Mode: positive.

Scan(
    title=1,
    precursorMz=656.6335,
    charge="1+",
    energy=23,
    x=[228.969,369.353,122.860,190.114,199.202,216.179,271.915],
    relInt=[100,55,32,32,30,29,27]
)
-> cholesteryl ester; CE 17:0; C44H78O2; [M+NH4]+. RT = 748 s

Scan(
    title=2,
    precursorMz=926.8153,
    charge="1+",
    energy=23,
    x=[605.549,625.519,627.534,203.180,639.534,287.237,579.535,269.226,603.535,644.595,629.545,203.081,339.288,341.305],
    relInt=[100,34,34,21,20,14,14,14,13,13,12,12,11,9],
    ion=["C39H73O4+","C41H69O4+","C41H71O4+","C15H23+","C42H71O4+","C20H31O+","C37H71O4+","C20H29+","C39H71O4+","","","","C21H39O3+","C21H41O3+"]
)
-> Level 3: TG 56:5 | C59H104O6 | [M+NH4]+. Only the total of carbons and double bonds is known. RT = 745 s

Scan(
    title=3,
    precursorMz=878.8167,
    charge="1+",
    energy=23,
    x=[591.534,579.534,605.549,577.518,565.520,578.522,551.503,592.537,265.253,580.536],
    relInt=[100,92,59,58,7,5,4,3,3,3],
    ion=["C38H71O4+","C37H71O4+","C39H73O4+","C37H69O4+","C36H69O4+","","C35H67O4+","","",""]
)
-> triacylglycerol; TG 52:1; C55H104O6; [M+NH4]+. RT = 754 s

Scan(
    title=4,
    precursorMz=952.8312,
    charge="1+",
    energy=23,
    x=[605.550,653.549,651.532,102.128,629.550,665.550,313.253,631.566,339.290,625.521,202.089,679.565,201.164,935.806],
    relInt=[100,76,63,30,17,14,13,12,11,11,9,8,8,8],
    ion=["C39H73O4+","C43H73O4+","","","C41H73O4+","C44H73O4+","C22H33O+","C41H75O4+","C21H39O3+","C41H69O4+","","C45H75O4+","C15H21+","C61H107O6+ (NH3 lost)"]
)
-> The ion is C61H110NO6+. Likely class: Glycerolipids. RT = 748 s

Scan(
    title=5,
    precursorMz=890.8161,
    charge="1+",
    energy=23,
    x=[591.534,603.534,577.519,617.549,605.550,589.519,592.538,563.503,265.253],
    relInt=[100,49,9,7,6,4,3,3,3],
    ion=["C38H71O4+","C39H71O4+","C37H69O4+","C40H73O4+","C39H73O4+","","","",""]
)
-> Lipid: TG 53:2 (C56H104O6, [M+NH4]+). RT = 747 s

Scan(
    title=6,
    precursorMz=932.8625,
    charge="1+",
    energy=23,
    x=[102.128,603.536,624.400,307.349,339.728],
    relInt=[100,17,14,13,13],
    ion=["","C39H71O4+","","",""]
)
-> The ion is C59H114NO6+. RT = 752 s

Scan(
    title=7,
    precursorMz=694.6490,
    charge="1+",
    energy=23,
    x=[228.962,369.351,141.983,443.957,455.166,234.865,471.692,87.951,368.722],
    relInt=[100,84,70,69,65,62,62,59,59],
    ion=["","C27H45+","","","","","","",""]
)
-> cholesteryl ester; CE 20:2; C47H80O2; [M+NH4]+. RT = 746 s

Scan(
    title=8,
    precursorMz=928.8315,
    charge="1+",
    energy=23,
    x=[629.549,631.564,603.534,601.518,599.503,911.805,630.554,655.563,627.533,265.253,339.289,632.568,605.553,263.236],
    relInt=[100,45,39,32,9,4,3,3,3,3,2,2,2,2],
    ion=["C41H73O4+","C41H75O4+","C39H71O4+","C39H69O4+","C39H67O4+","","","","","","","","",""]
)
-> [M+NH4]+ of TG 56:4, C59H106O6 (rule-based lipid annotation). RT = 749 s

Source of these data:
Organism: Homo sapiens
MS platform: Thermo Orbitrap Exploris 240
Treatment: HCMV infection (TB40/E-GFP)
Strain: HFF-hTERT fibroblasts
Time: 48 hours post infection
Material: cultured fibroblast cells
Sample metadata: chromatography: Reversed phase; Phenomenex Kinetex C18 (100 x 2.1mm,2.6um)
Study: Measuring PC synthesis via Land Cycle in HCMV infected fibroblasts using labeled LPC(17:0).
